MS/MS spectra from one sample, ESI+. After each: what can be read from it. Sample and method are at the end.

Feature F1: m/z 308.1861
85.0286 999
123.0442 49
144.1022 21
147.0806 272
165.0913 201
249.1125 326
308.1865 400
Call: Ion formula C17H26NO4+; adduct and structure open. (p = 1.00). Eluted at 373 s.
Fragment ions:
  85.0286: C4H5O2+
  123.0442: C7H7O2+ (C10H19NO2 lost)
  147.0806: C10H11O+ (C7H15NO3 lost)
  165.0913: C10H13O2+ (C7H13NO2 lost)
  249.1125: C14H17O4+ (C3H9N lost)
  308.1865: precursor

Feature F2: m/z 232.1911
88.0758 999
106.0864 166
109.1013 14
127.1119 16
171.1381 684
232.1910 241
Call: Ion formula C12H26NO3+; adduct and structure open. (p = 1.00). Eluted at 374 s.
Fragment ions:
  88.0758: C4H10NO+ (C8H16O2 lost)
  106.0864: C4H12NO2+ (C8H14O lost)
  171.1381: C10H19O2+ (C2H7NO lost)
  232.1910: precursor

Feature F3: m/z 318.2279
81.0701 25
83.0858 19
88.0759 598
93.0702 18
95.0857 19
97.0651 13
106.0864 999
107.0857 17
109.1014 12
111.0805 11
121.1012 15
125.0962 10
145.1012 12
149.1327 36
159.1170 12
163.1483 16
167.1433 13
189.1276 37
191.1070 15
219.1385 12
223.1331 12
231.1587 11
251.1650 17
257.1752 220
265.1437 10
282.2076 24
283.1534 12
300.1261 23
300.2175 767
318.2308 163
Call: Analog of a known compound (O=C(CCCCCCCCCO)N(CCO)CCO); mass difference +42.0106, +C2H2O. So [M+H]+ of C16H31NO5. Treat the relationship as a lead only. Eluted at 379 s.
Fragment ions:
  81.0701: C6H9+
  83.0858: C6H11+
  88.0759: C4H10NO+
  93.0702: C7H9+
  95.0857: C7H11+
  97.0651: C6H9O+
  106.0864: C4H12NO2+
  107.0857: C8H11+
  111.0805: C7H11O+
  125.0962: C8H13O+ (C8H19NO4 lost)
  257.1752: C14H25O4+ (C2H7NO lost)
  282.2076: C16H28NO3+ (2 H2O lost)
  300.2175: C16H30NO4+ (H2O lost)
  318.2308: precursor

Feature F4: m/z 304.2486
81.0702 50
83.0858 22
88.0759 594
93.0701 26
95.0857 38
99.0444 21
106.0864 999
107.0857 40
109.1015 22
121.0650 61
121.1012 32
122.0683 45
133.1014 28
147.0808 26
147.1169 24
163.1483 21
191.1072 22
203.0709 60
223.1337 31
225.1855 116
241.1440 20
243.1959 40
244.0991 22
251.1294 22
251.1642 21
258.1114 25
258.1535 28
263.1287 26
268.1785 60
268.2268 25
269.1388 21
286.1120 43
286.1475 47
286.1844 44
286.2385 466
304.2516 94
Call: Ion C16H34NO4+, likely [M+H]+ of C16H33NO4; structure open. (p = 0.97). Eluted at 380 s.
Structure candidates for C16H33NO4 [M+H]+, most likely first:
  O=C(CCCCCCCCCCCO)N(CCO)CCO (in silico) (0.09)
  O=C(CCCCCCCCCCCO)OCCNCCO (in silico) (0.03)
  something else (0.88)
Fragment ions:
  81.0702: C6H9+
  88.0759: C4H10NO+
  106.0864: C4H12NO2+ (C12H22O2 lost)
  107.0857: C8H11+ (C8H23NO4 lost)
  121.0650: C8H9O+ (C8H25NO3 lost)
  225.1855: C14H25O2+ (C2H9NO2 lost)
  243.1959: C14H27O3+ (C2H7NO lost)
  286.2385: C16H32NO3+ (H2O lost)
  304.2516: precursor

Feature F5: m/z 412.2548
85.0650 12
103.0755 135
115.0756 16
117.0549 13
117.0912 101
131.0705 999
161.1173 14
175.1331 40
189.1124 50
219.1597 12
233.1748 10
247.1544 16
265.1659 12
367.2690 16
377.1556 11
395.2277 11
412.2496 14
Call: Ion C18H38NO9+, likely [M+NH4]+ of C18H34O9; structure open. (p = 0.86). Eluted at 382 s.
Fragment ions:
  103.0755: C5H11O2+
  117.0912: C6H13O2+
  131.0705: C6H11O3+
  189.1124: C9H17O4+

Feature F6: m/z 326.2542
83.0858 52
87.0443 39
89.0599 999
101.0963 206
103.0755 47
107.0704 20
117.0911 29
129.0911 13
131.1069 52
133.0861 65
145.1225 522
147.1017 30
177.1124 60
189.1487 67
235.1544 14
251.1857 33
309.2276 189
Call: Ion C15H36NO6+, likely [M+NH4]+ of C15H32O6; structure open. (p = 0.99). Eluted at 385 s.
Structure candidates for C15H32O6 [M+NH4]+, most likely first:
  CCCCOCCOCCOCCOCCOCCCO (in silico) (0.09)
  CCCCOCCOCCOCCOCCOCC(C)O (in silico) (0.03)
  something else (0.88)
Fragment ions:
  83.0858: C6H11+
  89.0599: C4H9O2+
  101.0963: C6H13O+
  103.0755: C5H11O2+
  131.1069: C7H15O2+ (C8H21NO4 lost)
  145.1225: C8H17O2+ (C7H19NO4 lost)
  177.1124: C8H17O4+ (C7H19NO2 lost)
  309.2276: C15H33O6+ (NH3 lost)

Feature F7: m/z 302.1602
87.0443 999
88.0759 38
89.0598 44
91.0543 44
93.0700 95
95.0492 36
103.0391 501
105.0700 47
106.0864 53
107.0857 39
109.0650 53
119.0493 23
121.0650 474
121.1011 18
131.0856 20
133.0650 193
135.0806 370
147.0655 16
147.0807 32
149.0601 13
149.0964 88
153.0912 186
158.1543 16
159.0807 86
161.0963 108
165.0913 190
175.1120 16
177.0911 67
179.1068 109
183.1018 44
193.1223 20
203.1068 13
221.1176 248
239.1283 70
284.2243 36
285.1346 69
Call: Ion formula C14H24NO6+; adduct and structure open. (p = 0.99). Eluted at 386 s.
Fragment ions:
  87.0443: C4H7O2+
  89.0598: C4H9O2+
  91.0543: C7H7+
  93.0700: C7H9+
  103.0391: C4H7O3+ (C10H17NO3 lost)
  105.0700: C8H9+ (C6H15NO6 lost)
  109.0650: C7H9O+ (C7H15NO5 lost)
  121.0650: C8H9O+ (C6H15NO5 lost)
  133.0650: C9H9O+ (C5H15NO5 lost)
  135.0806: C9H11O+ (C5H13NO5 lost)
  149.0964: C10H13O+ (C4H11NO5 lost)
  153.0912: C9H13O2+ (C5H11NO4 lost)
  159.0807: C11H11O+ (C3H13NO5 lost)
  161.0963: C11H13O+ (C3H11NO5 lost)
  165.0913: C10H13O2+ (C4H11NO4 lost)
  177.0911: C11H13O2+ (C3H11NO4 lost)
  179.1068: C11H15O2+ (C3H9NO4 lost)
  183.1018: C10H15O3+ (C4H9NO3 lost)
  221.1176: C13H17O3+ (CH7NO3 lost)
  239.1283: C13H19O4+ (CH5NO2 lost)
  285.1346: C14H21O6+ (NH3 lost)

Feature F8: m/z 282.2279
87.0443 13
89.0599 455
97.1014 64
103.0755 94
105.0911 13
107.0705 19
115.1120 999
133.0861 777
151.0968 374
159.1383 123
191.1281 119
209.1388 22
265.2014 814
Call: Ion C13H32NO5+, likely [M+NH4]+ of C13H28O5; structure open. (p = 1.00). Eluted at 387 s.
Fragment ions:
  89.0599: C4H9O2+ (C9H23NO3 lost)
  97.1014: C7H13+ (C6H19NO5 lost)
  103.0755: C5H11O2+ (C8H21NO3 lost)
  115.1120: C7H15O+ (C6H17NO4 lost)
  151.0968: C6H15O4+ (C7H17NO lost)
  265.2014: C13H29O5+ (NH3 lost)

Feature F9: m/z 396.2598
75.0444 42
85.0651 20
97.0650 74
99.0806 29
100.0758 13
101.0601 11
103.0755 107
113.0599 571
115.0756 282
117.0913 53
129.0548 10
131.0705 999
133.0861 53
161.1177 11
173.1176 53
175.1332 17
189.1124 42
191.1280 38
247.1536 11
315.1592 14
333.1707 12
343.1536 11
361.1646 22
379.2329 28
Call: Tentative composition C18H38NO8+. (p = 0.65). Eluted at 387 s.
Fragment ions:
  75.0444: C3H7O2+
  97.0650: C6H9O+
  103.0755: C5H11O2+
  113.0599: C6H9O2+
  115.0756: C6H11O2+
  117.0913: C6H13O2+
  131.0705: C6H11O3+
  173.1176: C9H17O3+
  189.1124: C9H17O4+

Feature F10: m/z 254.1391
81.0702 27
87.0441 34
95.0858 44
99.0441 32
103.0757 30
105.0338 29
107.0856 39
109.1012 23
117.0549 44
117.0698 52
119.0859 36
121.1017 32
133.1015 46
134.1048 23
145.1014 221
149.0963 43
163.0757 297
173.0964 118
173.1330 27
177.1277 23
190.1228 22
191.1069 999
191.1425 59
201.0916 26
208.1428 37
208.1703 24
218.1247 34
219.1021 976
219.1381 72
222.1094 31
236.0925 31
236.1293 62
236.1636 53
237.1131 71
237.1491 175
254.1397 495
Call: Ion formula C13H20NO4+; adduct and structure open. (p = 1.00). Eluted at 388 s.
Fragment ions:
  95.0858: C7H11+ (C6H9NO4 lost)
  117.0549: C5H9O3+ (C8H11NO lost)
  117.0698: C9H9+ (C4H11NO4 lost)
  145.1014: C11H13+ (C2H7NO4 lost)
  149.0963: C10H13O+ (C3H7NO3 lost)
  163.0757: C10H11O2+ (C3H9NO2 lost)
  173.0964: C12H13O+ (CH7NO3 lost)
  191.1069: C12H15O2+ (CH5NO2 lost)
  219.1021: C13H15O3+ (H2O + NH3 lost)
  236.1293: C13H18NO3+ (H2O lost)
  237.1131: C13H17O4+ (NH3 lost)
  254.1397: precursor

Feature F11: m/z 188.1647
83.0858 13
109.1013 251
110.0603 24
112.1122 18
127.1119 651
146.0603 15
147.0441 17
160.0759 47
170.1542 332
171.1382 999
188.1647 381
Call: Ion formula C10H22NO2+; adduct and structure open. (p = 1.00). Eluted at 389 s.
Fragment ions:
  109.1013: C8H13+ (C2H9NO2 lost)
  127.1119: C8H15O+ (C2H7NO lost)
  170.1542: C10H20NO+ (H2O lost)
  171.1382: C10H19O2+ (NH3 lost)
  188.1647: precursor

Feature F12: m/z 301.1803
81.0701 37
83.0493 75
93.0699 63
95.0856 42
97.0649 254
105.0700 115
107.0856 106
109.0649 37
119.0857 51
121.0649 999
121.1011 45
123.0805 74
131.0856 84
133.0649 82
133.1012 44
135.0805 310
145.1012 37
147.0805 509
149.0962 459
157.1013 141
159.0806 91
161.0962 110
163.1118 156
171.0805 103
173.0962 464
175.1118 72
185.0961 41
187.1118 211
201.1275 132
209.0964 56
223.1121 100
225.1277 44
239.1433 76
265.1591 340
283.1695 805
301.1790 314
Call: Ion C19H25O3+, likely [M+H]+ of C19H24O3; structure open. (p = 0.98). Eluted at 391 s.
Structure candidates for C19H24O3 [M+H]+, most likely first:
  CC12C=CC(=O)C=C1CCC1C2C(O)CC2(C)C(=O)CCC12 (0.15)
  CC12C=CC(=O)CC1=CC(O)C1C2CCC2(C)C(=O)CCC12 (0.04)
  CC12C=CC(=O)C=C1CCC1C2CC(O)C2(C)C(=O)CCC12 (0.03)
  14-Hydroxyandrosta-1,4-diene-3,17-dione, CC12C=CC(=O)C=C1CCC1C2CCC2(C)C(=O)CCC12O (0.03)
  something else (0.75)
Fragment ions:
  83.0493: C5H7O+
  93.0699: C7H9+
  95.0856: C7H11+
  97.0649: C6H9O+
  105.0700: C8H9+ (C11H16O3 lost)
  107.0856: C8H11+ (C11H14O3 lost)
  119.0857: C9H11+ (C10H14O3 lost)
  121.0649: C8H9O+ (C11H16O2 lost)
  121.1011: C9H13+ (C10H12O3 lost)
  123.0805: C8H11O+ (C11H14O2 lost)
  131.0856: C10H11+ (C9H14O3 lost)
  133.0649: C9H9O+ (C10H16O2 lost)
  135.0805: C9H11O+ (C10H14O2 lost)
  147.0805: C10H11O+ (C9H14O2 lost)
  149.0962: C10H13O+ (C9H12O2 lost)
  157.1013: C12H13+ (C7H12O3 lost)
  159.0806: C11H11O+ (C8H14O2 lost)
  161.0962: C11H13O+ (C8H12O2 lost)
  163.1118: C11H15O+ (C8H10O2 lost)
  171.0805: C12H11O+ (C7H14O2 lost)
  173.0962: C12H13O+ (C7H12O2 lost)
  175.1118: C12H15O+ (C7H10O2 lost)
  185.0961: C13H13O+ (C6H12O2 lost)
  187.1118: C13H15O+ (C6H10O2 lost)
  201.1275: C14H17O+ (C5H8O2 lost)
  223.1121: C16H15O+ (C3H10O2 lost)
  225.1277: C16H17O+ (C3H8O2 lost)
  239.1433: C17H19O+ (C2H6O2 lost)
  265.1591: C19H21O+ (2 H2O lost)
  283.1695: C19H23O2+ (H2O lost)
  301.1790: precursor

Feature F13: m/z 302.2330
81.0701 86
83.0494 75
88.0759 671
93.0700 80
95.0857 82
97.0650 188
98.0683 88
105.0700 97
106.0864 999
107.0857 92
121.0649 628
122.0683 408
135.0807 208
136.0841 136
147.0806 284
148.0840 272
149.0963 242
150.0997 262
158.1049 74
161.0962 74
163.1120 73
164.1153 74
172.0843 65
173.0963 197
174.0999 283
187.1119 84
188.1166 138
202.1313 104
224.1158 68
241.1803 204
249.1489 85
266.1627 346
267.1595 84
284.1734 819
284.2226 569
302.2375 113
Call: Ion formula C16H32NO4+; adduct and structure open. (p = 0.99). Eluted at 391 s.
Fragment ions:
  81.0701: C6H9+
  83.0494: C5H7O+
  88.0759: C4H10NO+
  93.0700: C7H9+
  95.0857: C7H11+
  97.0650: C6H9O+
  105.0700: C8H9+ (C8H23NO4 lost)
  106.0864: C4H12NO2+ (C12H20O2 lost)
  107.0857: C8H11+ (C8H21NO4 lost)
  121.0649: C8H9O+ (C8H23NO3 lost)
  135.0807: C9H11O+ (C7H21NO3 lost)
  147.0806: C10H11O+ (C6H21NO3 lost)
  149.0963: C10H13O+ (C6H19NO3 lost)
  161.0962: C11H13O+ (C5H19NO3 lost)
  163.1120: C11H15O+ (C5H17NO3 lost)
  241.1803: C14H25O3+ (C2H7NO lost)
  284.2226: C16H30NO3+ (H2O lost)

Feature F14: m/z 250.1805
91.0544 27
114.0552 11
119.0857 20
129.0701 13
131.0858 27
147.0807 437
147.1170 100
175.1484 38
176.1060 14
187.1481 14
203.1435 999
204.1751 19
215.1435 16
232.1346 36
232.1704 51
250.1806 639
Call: Ion formula C15H24NO2+; adduct and structure open. (p = 1.00). Eluted at 392 s.
Fragment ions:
  147.0807: C10H11O+ (C5H13NO lost)
  147.1170: C11H15+ (C4H9NO2 lost)
  203.1435: C14H19O+ (CH5NO lost)
  232.1704: C15H22NO+ (H2O lost)
  250.1806: precursor

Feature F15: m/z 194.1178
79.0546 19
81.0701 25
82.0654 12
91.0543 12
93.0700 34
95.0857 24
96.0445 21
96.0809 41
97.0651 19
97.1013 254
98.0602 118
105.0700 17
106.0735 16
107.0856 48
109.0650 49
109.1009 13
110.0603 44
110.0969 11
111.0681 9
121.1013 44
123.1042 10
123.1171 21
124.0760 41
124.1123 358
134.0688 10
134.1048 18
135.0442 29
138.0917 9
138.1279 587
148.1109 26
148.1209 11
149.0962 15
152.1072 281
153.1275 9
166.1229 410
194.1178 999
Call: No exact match. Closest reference: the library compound, CC1(C)C2CCC1(C(=O)O)C(=O)C2 ([M+H-H2O]+ 165.0910), shifted by +29.0265 (+CH3N). That gives C11H16NO2+. The scaffold is a hypothesis. Eluted at 392 s.
Fragment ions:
  79.0546: C6H7+ (C5H9NO2 lost)
  81.0701: C6H9+ (C5H7NO2 lost)
  82.0654: C5H8N+ (C6H8O2 lost)
  91.0543: C7H7+ (C4H9NO2 lost)
  93.0700: C7H9+ (C4H7NO2 lost)
  95.0857: C7H11+ (C4H5NO2 lost)
  96.0809: C6H10N+ (C5H6O2 lost)
  97.0651: C6H9O+ (C5H7NO lost)
  97.1013: C7H13+ (C4H3NO2 lost)
  98.0602: C5H8NO+ (C6H8O lost)
  105.0700: C8H9+ (C3H7NO2 lost)
  107.0856: C8H11+ (C3H5NO2 lost)
  109.0650: C7H9O+ (C4H7NO lost)
  109.1009: C8H13+ (C3H3NO2 lost)
  110.0603: C6H8NO+ (C5H8O lost)
  110.0969: C7H12N+ (C4H4O2 lost)
  121.1013: C9H13+ (C2H3NO2 lost)
  124.0760: C7H10NO+ (C4H6O lost)
  124.1123: C8H14N+ (C3H2O2 lost)
  138.0917: C8H12NO+ (C3H4O lost)
  138.1279: C9H16N+ (C2O2 lost)
  152.1072: C9H14NO+ (C2H2O lost)
  166.1229: C10H16NO+ (CO lost)
  194.1178: precursor

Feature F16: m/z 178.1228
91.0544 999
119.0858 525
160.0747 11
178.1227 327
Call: Ion formula C11H16NO+; adduct and structure open. (p = 0.99). Eluted at 393 s.
Fragment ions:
  91.0544: C7H7+ (C4H9NO lost)
  119.0858: C9H11+ (C2H5NO lost)
  178.1227: precursor

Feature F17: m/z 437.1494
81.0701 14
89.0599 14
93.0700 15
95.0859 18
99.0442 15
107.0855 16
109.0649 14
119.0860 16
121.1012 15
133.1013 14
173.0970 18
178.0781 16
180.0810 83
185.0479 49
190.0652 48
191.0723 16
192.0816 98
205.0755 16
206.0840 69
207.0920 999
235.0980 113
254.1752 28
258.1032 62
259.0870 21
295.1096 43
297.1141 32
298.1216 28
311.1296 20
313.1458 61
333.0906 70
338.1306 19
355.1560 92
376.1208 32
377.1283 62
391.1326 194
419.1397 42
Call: Level 3: C22H21ClN6O2 | [M+H]+ | Losartan carboxylic acid or isomer | [nH]1nnc(-c2ccccc2-c2ccc(Cn3c(CCCC)nc(Cl)c3C(=O)O)cc2)n1. Eluted at 394 s.
Fragment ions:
  180.0810: C13H10N+
  185.0479: C8H10ClN2O+
  190.0652: C14H8N+
  192.0816: C14H10N+
  205.0755: C14H9N2+
  207.0920: C14H11N2+
  235.0980: C14H11N4+
  258.1032: C17H12N3+ (C5H10ClN3O2 lost)
  297.1141: C19H13N4+ (C3H9ClN2O2 lost)
  311.1296: C20H15N4+ (C2H7ClN2O2 lost)
  313.1458: C20H17N4+ (C2H5ClN2O2 lost)
  333.0906: C19H14ClN4+ (C3H8N2O2 lost)
  355.1560: C22H19N4O+ (H3ClN2O lost)
  377.1283: C20H18ClN6+ (C2H4O2 lost)
  419.1397: C22H20ClN6O+ (H2O lost)

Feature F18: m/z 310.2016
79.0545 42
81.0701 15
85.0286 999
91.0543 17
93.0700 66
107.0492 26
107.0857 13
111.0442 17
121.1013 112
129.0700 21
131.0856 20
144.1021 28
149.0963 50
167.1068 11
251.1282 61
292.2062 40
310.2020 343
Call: [M+H]+ of CAR 10:3, C17H27NO4 (rule-based lipid annotation). Eluted at 395 s.
Fragment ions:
  79.0545: C6H7+
  85.0286: C4H5O2+
  93.0700: C7H9+
  121.1013: C9H13+ (C8H15NO4 lost)
  149.0963: C10H13O+ (C7H15NO3 lost)
  251.1282: C14H19O4+ (C3H9N lost)
  310.2020: precursor

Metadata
Source given for the study: environmental samples
MS platform: Q Exactive
Material: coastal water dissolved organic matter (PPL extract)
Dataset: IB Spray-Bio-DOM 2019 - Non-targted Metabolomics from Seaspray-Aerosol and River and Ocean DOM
